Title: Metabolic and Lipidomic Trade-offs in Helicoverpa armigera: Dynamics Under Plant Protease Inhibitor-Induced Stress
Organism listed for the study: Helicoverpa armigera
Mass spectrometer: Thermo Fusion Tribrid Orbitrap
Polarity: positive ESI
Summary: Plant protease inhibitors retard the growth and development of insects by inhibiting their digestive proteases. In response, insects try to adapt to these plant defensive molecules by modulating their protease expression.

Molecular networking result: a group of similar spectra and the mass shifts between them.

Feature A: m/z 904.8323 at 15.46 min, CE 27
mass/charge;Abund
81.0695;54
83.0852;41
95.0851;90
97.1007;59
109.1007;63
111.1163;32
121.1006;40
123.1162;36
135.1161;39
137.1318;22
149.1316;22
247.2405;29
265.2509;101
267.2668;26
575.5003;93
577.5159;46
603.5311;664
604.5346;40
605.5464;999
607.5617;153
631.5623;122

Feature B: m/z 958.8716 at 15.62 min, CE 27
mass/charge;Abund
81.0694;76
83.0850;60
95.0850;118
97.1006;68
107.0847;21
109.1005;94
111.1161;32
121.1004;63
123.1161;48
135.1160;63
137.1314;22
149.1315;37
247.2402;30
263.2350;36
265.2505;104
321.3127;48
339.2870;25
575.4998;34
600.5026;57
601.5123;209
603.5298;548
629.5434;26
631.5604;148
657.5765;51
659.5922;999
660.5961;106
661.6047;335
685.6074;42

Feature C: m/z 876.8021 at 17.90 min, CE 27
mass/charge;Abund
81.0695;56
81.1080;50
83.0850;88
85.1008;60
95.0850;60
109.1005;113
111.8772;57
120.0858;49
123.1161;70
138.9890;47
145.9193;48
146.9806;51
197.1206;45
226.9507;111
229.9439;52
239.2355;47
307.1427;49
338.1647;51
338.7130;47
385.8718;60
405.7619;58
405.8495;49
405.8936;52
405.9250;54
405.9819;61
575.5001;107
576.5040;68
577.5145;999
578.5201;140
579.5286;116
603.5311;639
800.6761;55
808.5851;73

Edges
B vs A: delta m/z 54.0393, +C4H6
A vs C: delta m/z 28.0303, +C2H4

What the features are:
A: Assigned ions: 631.5623 C41H75O4+, 607.5617 C39H75O4+, 605.5464 C39H73O4+, 603.5311 C39H71O4+. Lipid: TG 54:2 (C57H106O6, [M+NH4]+).
B: Best ion formula, uncertain: C61H116NO6+.
C: Level 3: TG 52:2 | C55H102O6 | [M+NH4]+.
